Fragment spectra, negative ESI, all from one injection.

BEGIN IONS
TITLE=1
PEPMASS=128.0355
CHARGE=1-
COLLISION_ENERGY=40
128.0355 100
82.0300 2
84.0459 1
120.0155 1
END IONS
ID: Composition C5H6NO3-; not identified further. Estimated probability 1.00. Retention 3.4 min.
Peak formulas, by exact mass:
  82.0300 C4H4NO- (CH2O2 lost)
  84.0459 C4H6NO- (CO2 lost)
  128.0355 C5H6NO3- (precursor)

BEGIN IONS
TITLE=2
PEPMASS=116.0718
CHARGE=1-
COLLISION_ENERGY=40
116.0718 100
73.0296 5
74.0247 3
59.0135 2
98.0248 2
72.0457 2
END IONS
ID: Composition C5H10NO2-; not identified further. Class: Carboxylic acids and derivatives. Estimated probability 1.00. Retention 3.8 min.
Peak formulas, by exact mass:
  59.0135 C2H3O2- (C3H7N lost)
  72.0457 C3H6NO- (C2H4O lost)
  73.0296 C3H5O2- (C2H5N lost)
  74.0247 C2H4NO2- (C3H6 lost)
  116.0718 C5H10NO2- (precursor)

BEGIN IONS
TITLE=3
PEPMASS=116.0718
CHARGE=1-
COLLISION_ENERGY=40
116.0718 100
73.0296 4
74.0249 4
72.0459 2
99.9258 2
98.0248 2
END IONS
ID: Composition C5H10NO2-; not identified further. Estimated probability 1.00. Retention 4.0 min.
Peak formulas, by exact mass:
  72.0459 C3H6NO- (C2H4O lost)
  73.0296 C3H5O2- (C2H5N lost)
  74.0249 C2H4NO2- (C3H6 lost)
  116.0718 C5H10NO2- (precursor)

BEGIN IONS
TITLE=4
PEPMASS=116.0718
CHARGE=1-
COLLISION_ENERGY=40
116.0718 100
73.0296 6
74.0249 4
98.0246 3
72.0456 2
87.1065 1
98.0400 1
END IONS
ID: Composition C5H10NO2-; not identified further. Class: Carboxylic acids and derivatives. Estimated probability 1.00. Retention 4.2 min.
Peak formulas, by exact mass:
  72.0456 C3H6NO- (C2H4O lost)
  73.0296 C3H5O2- (C2H5N lost)
  74.0249 C2H4NO2- (C3H6 lost)
  116.0718 C5H10NO2- (precursor)

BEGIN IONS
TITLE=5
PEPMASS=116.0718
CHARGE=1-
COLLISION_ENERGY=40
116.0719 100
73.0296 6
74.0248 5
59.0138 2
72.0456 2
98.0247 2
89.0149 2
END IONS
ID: Composition C5H10NO2-; not identified further. Class: Carboxylic acids and derivatives. Estimated probability 1.00. Retention 4.4 min.
Peak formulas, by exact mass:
  59.0138 C2H3O2- (C3H7N lost)
  72.0456 C3H6NO- (C2H4O lost)
  73.0296 C3H5O2- (C2H5N lost)
  74.0248 C2H4NO2- (C3H6 lost)
  116.0719 C5H10NO2- (precursor)

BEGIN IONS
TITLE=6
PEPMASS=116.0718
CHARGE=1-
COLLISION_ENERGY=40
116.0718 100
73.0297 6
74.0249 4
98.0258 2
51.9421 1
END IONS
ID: Composition C5H10NO2-; not identified further. Estimated probability 0.98. Retention 4.6 min.
Peak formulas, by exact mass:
  73.0297 C3H5O2- (C2H5N lost)
  74.0249 C2H4NO2- (C3H6 lost)
  116.0718 C5H10NO2- (precursor)

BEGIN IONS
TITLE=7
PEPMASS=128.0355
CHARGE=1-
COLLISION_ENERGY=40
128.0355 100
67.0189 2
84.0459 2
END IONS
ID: Composition C5H6NO3-; not identified further. Estimated probability 0.95. Retention 4.7 min.
Peak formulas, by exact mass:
  67.0189 C4H3O- (CH3NO2 lost)
  84.0459 C4H6NO- (CO2 lost)
  128.0355 C5H6NO3- (precursor)

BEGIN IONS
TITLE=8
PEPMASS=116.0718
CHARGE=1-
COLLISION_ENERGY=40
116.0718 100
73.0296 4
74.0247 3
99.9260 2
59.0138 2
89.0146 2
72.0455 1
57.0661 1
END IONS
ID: Composition C5H10NO2-; not identified further. Class: Carboxylic acids and derivatives. Estimated probability 1.00. Retention 4.8 min.
Peak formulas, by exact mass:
  59.0138 C2H3O2- (C3H7N lost)
  72.0455 C3H6NO- (C2H4O lost)
  73.0296 C3H5O2- (C2H5N lost)
  74.0247 C2H4NO2- (C3H6 lost)
  116.0718 C5H10NO2- (precursor)

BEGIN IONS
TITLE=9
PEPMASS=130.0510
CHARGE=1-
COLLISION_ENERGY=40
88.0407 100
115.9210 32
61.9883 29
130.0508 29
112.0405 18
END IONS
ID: Composition C5H8NO3-; not identified further. Estimated probability 0.98. Retention 4.9 min.
Peak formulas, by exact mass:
  88.0407 C3H6NO2- (C2H2O lost)
  112.0405 C5H6NO2- (H2O lost)
  130.0508 C5H8NO3- (precursor)

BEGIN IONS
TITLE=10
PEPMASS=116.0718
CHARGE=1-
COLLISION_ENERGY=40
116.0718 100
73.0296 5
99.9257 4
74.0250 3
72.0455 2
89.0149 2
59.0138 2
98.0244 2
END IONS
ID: Composition C5H10NO2-; not identified further. Class: Carboxylic acids and derivatives. Estimated probability 1.00. Retention 5.0 min.
Peak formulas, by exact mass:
  59.0138 C2H3O2- (C3H7N lost)
  72.0455 C3H6NO- (C2H4O lost)
  73.0296 C3H5O2- (C2H5N lost)
  74.0250 C2H4NO2- (C3H6 lost)
  116.0718 C5H10NO2- (precursor)

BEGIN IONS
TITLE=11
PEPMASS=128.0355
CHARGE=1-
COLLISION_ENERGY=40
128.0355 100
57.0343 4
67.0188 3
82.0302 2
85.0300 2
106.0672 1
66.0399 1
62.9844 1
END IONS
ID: Composition C5H6NO3-; not identified further. Estimated probability 1.00. Retention 5.1 min.
Peak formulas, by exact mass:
  57.0343 C3H5O- (C2HNO2 lost)
  67.0188 C4H3O- (CH3NO2 lost)
  82.0302 C4H4NO- (CH2O2 lost)
  85.0300 C4H5O2- (HNCO lost)
  128.0355 C5H6NO3- (precursor)

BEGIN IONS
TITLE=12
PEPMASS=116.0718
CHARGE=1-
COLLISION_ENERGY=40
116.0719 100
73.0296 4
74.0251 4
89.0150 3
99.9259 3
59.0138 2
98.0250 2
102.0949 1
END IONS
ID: Composition C5H10NO2-; not identified further. Class: Carboxylic acids and derivatives. Estimated probability 1.00. Retention 5.3 min.
Peak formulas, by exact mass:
  59.0138 C2H3O2- (C3H7N lost)
  73.0296 C3H5O2- (C2H5N lost)
  74.0251 C2H4NO2- (C3H6 lost)
  116.0719 C5H10NO2- (precursor)

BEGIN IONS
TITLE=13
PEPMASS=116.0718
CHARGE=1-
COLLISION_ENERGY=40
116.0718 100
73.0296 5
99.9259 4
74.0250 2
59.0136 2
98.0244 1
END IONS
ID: Composition C5H10NO2-; not identified further. Class: Carboxylic acids and derivatives. Estimated probability 1.00. Retention 5.5 min.
Peak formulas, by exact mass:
  59.0136 C2H3O2- (C3H7N lost)
  73.0296 C3H5O2- (C2H5N lost)
  74.0250 C2H4NO2- (C3H6 lost)
  116.0718 C5H10NO2- (precursor)

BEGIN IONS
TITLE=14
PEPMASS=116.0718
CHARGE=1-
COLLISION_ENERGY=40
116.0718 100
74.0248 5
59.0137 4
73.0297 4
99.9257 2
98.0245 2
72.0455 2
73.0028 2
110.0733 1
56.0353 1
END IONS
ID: Composition C5H10NO2-; not identified further. Class: Carboxylic acids and derivatives. Estimated probability 1.00. Retention 5.7 min.
Peak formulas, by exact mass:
  59.0137 C2H3O2- (C3H7N lost)
  72.0455 C3H6NO- (C2H4O lost)
  73.0297 C3H5O2- (C2H5N lost)
  74.0248 C2H4NO2- (C3H6 lost)
  116.0718 C5H10NO2- (precursor)

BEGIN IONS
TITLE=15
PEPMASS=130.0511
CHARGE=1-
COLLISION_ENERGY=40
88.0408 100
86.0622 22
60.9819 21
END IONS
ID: Composition C5H8NO3-; not identified further. Estimated probability 0.92. Retention 5.8 min.
Peak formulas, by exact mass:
  88.0408 C3H6NO2- (C2H2O lost)

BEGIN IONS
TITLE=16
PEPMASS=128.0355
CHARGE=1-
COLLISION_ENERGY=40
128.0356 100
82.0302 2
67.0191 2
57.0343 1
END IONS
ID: Composition C5H6NO3-; not identified further. Estimated probability 1.00. Retention 5.9 min.
Peak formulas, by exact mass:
  57.0343 C3H5O- (C2HNO2 lost)
  67.0191 C4H3O- (CH3NO2 lost)
  82.0302 C4H4NO- (CH2O2 lost)
  128.0356 C5H6NO3- (precursor)

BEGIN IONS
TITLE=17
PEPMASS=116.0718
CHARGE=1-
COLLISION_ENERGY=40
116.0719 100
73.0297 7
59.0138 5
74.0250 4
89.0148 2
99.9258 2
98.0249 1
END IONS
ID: Composition C5H10NO2-; not identified further. Class: Carboxylic acids and derivatives. Estimated probability 1.00. Retention 5.9 min.
Peak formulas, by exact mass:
  59.0138 C2H3O2- (C3H7N lost)
  73.0297 C3H5O2- (C2H5N lost)
  74.0250 C2H4NO2- (C3H6 lost)
  116.0719 C5H10NO2- (precursor)

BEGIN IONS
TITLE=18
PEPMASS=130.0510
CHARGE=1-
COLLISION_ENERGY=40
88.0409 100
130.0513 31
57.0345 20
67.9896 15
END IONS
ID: Composition C5H8NO3-; not identified further. Class: Carboxylic acids and derivatives. Estimated probability 0.92. Retention 6.0 min.
Peak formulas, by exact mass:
  57.0345 C3H5O- (C2H3NO2 lost)
  67.9896 C3O2-•
  88.0409 C3H6NO2- (C2H2O lost)
  130.0513 C5H8NO3- (precursor)

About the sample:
Organism: Mus musculus
MS platform: Thermo Q Exactive Orbitrap
Dose: 100 mg/kg
Material: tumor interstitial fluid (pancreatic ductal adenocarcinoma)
Treatment: arginase inhibitor CB-1158
Time: 2 hours after treatment
This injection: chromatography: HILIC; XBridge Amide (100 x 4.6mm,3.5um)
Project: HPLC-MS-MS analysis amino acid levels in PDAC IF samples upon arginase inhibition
